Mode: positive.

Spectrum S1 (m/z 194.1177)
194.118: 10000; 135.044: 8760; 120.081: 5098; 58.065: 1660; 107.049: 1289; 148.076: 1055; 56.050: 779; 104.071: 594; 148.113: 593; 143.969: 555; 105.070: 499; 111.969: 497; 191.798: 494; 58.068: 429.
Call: Ion formula C11H16NO2+; adduct and structure open. (p = 1.00). RT 6.0 min.
Peaks:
  194.118: C11H16NO2+ precursor
  148.113: C10H14N+ loss of CH2O2
  148.076: C9H10NO+ loss of C2H6O
  135.044: C8H7O2+ loss of C3H9N
  120.081: C8H10N+ loss of C3H6O2
  107.049: C7H7O+ loss of C4H9NO
  105.070: C8H9+ loss of C3H7NO2
  104.071: C4H10NO2+ loss of C7H6
  58.065: C3H8N+ loss of C8H8O2
  56.050: C3H6N+ loss of C8H10O2

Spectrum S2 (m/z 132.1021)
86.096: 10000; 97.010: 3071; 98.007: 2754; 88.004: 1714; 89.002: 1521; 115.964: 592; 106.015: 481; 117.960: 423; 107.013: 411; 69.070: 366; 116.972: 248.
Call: Ion C6H14NO2+, likely [M+H]+ of C6H13NO2; structure open. Likely class: Carboxylic acids and derivatives. (p = 0.99). RT 6.0 min.
Ranked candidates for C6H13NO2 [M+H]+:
  Leucine, CC(C)CC(N)C(=O)O (0.13)
  Isoleucine, CCC(C)C(N)C(=O)O (0.06)
  Norleucine, CCCCC(N)C(=O)O (0.04)
  something else (0.77)
Peaks:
  86.096: C5H12N+ loss of CH2O2

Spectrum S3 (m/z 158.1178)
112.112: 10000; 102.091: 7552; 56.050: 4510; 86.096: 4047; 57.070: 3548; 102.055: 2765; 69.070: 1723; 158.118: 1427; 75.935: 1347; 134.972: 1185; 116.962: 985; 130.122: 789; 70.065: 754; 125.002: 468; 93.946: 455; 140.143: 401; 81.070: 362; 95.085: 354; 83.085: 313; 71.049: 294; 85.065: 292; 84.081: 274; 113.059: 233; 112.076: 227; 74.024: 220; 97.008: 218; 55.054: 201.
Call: Ion C8H16NO2+, likely [M+H]+ of C8H15NO2; structure open. Likely class: Carboxylic acids and derivatives. (p = 0.80). RT 6.1 min.
Peaks:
  158.118: C8H16NO2+ precursor
  130.122: C7H16NO+ loss of CO
  112.112: C7H14N+ loss of CH2O2
  102.091: C5H12NO+ loss of C3H4O
  102.055: C4H8NO2+ loss of C4H8
  86.096: C5H12N+ loss of C3H4O2
  70.065: C4H8N+ loss of C4H8O2
  69.070: C5H9+ loss of C3H7NO2
  57.070: C4H9+ loss of C4H7NO2
  56.050: C3H6N+ loss of C5H10O2

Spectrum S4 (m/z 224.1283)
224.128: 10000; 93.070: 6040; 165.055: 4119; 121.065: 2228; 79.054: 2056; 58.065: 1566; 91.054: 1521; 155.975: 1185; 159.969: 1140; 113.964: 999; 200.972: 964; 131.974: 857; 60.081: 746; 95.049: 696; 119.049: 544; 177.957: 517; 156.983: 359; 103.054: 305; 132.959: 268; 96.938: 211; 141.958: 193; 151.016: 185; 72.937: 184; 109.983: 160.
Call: Ion formula C12H18NO3+; adduct and structure open. (p = 1.00). RT 6.1 min.
Peaks:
  224.128: C12H18NO3+ precursor
  165.055: C9H9O3+ loss of C3H9N
  121.065: C8H9O+ loss of C4H9NO2
  119.049: C8H7O+ loss of C4H11NO2
  103.054: C8H7+ loss of C4H11NO3
  95.049: C6H7O+ loss of C6H11NO2
  93.070: C7H9+ loss of C5H9NO3
  91.054: C7H7+ loss of C5H11NO3
  79.054: C6H7+ loss of C6H11NO3
  60.081: C3H10N+ loss of C9H8O3
  58.065: C3H8N+ loss of C9H10O3

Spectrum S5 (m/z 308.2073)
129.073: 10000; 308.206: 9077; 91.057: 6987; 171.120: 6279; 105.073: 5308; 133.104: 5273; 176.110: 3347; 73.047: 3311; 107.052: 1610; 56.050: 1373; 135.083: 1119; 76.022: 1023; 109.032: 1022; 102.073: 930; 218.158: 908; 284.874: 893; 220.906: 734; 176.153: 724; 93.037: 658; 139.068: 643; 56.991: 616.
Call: Not annotated. RT 6.1 min.

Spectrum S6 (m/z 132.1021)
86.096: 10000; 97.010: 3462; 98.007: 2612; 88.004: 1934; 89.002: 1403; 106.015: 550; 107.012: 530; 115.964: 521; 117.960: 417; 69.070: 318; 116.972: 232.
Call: Ion C6H14NO2+, likely [M+H]+ of C6H13NO2; structure open. Likely class: Carboxylic acids and derivatives. (p = 0.99). RT 6.1 min.
Ranked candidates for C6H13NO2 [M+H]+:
  Leucine, CC(C)CC(N)C(=O)O (0.13)
  Isoleucine, CCC(C)C(N)C(=O)O (0.06)
  Norleucine, CCCCC(N)C(=O)O (0.04)
  something else (0.77)
Peaks:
  86.096: C5H12N+ loss of CH2O2

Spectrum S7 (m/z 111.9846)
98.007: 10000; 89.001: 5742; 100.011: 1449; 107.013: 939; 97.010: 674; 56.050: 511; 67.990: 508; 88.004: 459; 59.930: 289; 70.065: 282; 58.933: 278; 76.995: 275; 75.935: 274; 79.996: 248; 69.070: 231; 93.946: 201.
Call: Unknown. RT 6.2 min.

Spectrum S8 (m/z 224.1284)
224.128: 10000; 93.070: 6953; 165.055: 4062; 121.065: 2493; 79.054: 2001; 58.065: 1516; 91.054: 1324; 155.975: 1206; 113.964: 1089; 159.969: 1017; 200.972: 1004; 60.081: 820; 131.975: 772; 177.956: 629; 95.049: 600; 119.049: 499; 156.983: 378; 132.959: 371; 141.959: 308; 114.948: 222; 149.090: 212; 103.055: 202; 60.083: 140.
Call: Ion formula C12H18NO3+; adduct and structure open. (p = 1.00). RT 6.2 min.
Peaks:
  224.128: C12H18NO3+ precursor
  165.055: C9H9O3+ loss of C3H9N
  121.065: C8H9O+ loss of C4H9NO2
  119.049: C8H7O+ loss of C4H11NO2
  95.049: C6H7O+ loss of C6H11NO2
  93.070: C7H9+ loss of C5H9NO3
  91.054: C7H7+ loss of C5H11NO3
  79.054: C6H7+ loss of C6H11NO3
  60.081: C3H10N+ loss of C9H8O3
  58.065: C3H8N+ loss of C9H10O3

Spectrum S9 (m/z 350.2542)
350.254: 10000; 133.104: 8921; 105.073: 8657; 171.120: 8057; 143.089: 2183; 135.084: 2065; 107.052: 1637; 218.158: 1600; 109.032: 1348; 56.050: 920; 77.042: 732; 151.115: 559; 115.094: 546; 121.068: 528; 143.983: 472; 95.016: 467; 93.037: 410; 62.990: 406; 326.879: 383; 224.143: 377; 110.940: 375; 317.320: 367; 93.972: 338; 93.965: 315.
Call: Not annotated. RT 6.2 min.

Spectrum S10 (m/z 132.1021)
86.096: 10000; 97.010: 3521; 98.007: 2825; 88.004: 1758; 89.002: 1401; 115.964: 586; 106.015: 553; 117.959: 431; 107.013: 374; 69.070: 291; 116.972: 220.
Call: Ion C6H14NO2+, likely [M+H]+ of C6H13NO2; structure open. Likely class: Carboxylic acids and derivatives. (p = 0.99). RT 6.2 min.
Ranked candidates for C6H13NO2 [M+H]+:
  Leucine, CC(C)CC(N)C(=O)O (0.13)
  Isoleucine, CCC(C)C(N)C(=O)O (0.06)
  Norleucine, CCCCC(N)C(=O)O (0.04)
  something else (0.77)
Peaks:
  86.096: C5H12N+ loss of CH2O2

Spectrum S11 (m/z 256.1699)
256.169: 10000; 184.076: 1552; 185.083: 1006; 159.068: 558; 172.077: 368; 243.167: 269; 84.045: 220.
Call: Formula only (level 4): ion C17H22NO+; adduct uncertain. RT 6.2 min.
Peaks:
  256.169: C17H22NO+ precursor
  185.083: C12H11NO+•
  184.076: C12H10NO+ loss of C5H12
  159.068: C10H9NO+•
  84.045: C4H6NO+ loss of C13H16

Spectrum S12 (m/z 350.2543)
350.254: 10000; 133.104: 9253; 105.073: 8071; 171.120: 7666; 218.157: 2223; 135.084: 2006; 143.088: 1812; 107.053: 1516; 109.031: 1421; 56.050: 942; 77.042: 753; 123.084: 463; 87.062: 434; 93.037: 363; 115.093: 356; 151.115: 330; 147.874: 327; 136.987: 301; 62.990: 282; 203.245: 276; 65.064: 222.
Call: No confident match or formula. RT 6.3 min.

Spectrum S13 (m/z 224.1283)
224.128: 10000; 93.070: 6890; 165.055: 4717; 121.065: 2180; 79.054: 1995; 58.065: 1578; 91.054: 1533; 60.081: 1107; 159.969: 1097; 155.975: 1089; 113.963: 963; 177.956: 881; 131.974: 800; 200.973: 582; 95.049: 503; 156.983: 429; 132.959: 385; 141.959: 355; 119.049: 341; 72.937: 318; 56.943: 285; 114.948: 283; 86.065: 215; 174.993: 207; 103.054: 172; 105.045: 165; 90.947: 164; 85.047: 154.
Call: Ion formula C12H18NO3+; adduct and structure open. (p = 1.00). RT 6.3 min.
Peaks:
  224.128: C12H18NO3+ precursor
  165.055: C9H9O3+ loss of C3H9N
  121.065: C8H9O+ loss of C4H9NO2
  119.049: C8H7O+ loss of C4H11NO2
  95.049: C6H7O+ loss of C6H11NO2
  93.070: C7H9+ loss of C5H9NO3
  91.054: C7H7+ loss of C5H11NO3
  79.054: C6H7+ loss of C6H11NO3
  60.081: C3H10N+ loss of C9H8O3
  58.065: C3H8N+ loss of C9H10O3

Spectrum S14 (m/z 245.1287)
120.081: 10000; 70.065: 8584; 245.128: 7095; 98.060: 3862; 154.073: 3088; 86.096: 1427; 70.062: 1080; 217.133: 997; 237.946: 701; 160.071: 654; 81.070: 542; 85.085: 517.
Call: Ion formula C14H17N2O2+; adduct and structure open. Likely class: Carboxylic acids and derivatives. (p = 1.00). RT 6.4 min.
Peaks:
  245.128: C14H17N2O2+ precursor
  217.133: C13H17N2O+ loss of CO
  154.073: C7H10N2O2+•
  120.081: C8H10N+ loss of C6H7NO2
  98.060: C5H8NO+ loss of C9H9NO
  86.096: C5H12N+ loss of C9H5NO2
  81.070: C6H9+ loss of C8H8N2O2
  70.065: C4H8N+ loss of C10H9NO2

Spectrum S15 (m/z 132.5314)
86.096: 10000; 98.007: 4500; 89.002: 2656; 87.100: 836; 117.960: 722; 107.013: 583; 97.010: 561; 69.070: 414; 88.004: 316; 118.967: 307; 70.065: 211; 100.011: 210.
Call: No confident match or formula. RT 6.4 min.

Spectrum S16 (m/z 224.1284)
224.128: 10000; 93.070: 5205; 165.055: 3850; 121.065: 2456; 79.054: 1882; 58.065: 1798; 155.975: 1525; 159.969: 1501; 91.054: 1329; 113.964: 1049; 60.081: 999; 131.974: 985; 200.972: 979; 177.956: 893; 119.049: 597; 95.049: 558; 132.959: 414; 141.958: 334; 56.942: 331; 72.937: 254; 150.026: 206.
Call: Ion formula C12H18NO3+; adduct and structure open. (p = 1.00). RT 6.4 min.
Peaks:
  224.128: C12H18NO3+ precursor
  165.055: C9H9O3+ loss of C3H9N
  121.065: C8H9O+ loss of C4H9NO2
  119.049: C8H7O+ loss of C4H11NO2
  95.049: C6H7O+ loss of C6H11NO2
  93.070: C7H9+ loss of C5H9NO3
  91.054: C7H7+ loss of C5H11NO3
  79.054: C6H7+ loss of C6H11NO3
  60.081: C3H10N+ loss of C9H8O3
  58.065: C3H8N+ loss of C9H10O3

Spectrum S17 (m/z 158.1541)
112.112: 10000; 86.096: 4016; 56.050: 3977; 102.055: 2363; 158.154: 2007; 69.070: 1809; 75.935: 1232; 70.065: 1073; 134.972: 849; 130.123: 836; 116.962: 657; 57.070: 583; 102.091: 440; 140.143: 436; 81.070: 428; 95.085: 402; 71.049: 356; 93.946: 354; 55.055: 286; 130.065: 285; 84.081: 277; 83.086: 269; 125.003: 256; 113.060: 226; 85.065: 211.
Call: Ion C9H20NO+, likely [M+H]+ of C9H19NO; structure open. (p = 0.85). RT 6.4 min.
Peaks:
  158.154: C9H20NO+ precursor
  140.143: C9H18N+ loss of H2O
  130.123: C7H16NO+ loss of C2H4
  112.112: C7H14N+ loss of C2H6O
  102.091: C5H12NO+ loss of C4H8
  95.085: C7H11+ loss of C2H9NO
  86.096: C5H12N+ loss of C4H8O
  81.070: C6H9+ loss of C3H11NO
  70.065: C4H8N+ loss of C5H12O
  69.070: C5H9+ loss of C4H11NO
  57.070: C4H9+ loss of C5H11NO
  56.050: C3H6N+ loss of C6H14O

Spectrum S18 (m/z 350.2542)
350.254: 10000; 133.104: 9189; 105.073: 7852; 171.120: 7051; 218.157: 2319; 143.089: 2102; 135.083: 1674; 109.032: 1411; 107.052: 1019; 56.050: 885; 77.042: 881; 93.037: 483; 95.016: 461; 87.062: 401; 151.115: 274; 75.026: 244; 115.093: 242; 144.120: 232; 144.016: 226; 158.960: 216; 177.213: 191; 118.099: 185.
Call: No annotation. RT 6.5 min.

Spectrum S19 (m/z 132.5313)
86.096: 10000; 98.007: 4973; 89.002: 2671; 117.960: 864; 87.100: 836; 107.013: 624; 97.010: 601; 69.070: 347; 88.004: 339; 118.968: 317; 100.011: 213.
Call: No confident match or formula. RT 6.5 min.

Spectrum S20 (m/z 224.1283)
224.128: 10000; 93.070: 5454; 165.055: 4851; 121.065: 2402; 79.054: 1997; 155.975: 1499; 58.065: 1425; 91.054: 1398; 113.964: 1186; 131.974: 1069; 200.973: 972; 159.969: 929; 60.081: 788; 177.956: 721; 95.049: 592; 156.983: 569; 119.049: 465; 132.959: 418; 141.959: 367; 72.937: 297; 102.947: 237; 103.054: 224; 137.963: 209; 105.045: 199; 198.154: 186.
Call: Ion formula C12H18NO3+; adduct and structure open. (p = 1.00). RT 6.5 min.
Peaks:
  224.128: C12H18NO3+ precursor
  165.055: C9H9O3+ loss of C3H9N
  121.065: C8H9O+ loss of C4H9NO2
  119.049: C8H7O+ loss of C4H11NO2
  103.054: C8H7+ loss of C4H11NO3
  95.049: C6H7O+ loss of C6H11NO2
  93.070: C7H9+ loss of C5H9NO3
  91.054: C7H7+ loss of C5H11NO3
  79.054: C6H7+ loss of C6H11NO3
  60.081: C3H10N+ loss of C9H8O3
  58.065: C3H8N+ loss of C9H10O3

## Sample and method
Species: Pseudomonas aeruginosa
Instrument: Q Exactive
Study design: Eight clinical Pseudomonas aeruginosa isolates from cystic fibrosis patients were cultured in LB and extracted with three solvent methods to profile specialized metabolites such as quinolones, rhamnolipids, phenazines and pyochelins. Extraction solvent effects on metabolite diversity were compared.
Medium: Lysogeny Broth (LB)
Health: cystic fibrosis clinical isolate
Material: culture
Extract: methanol
Strain: isolate VVP39
Study: P aeruginosa specialized metabolome
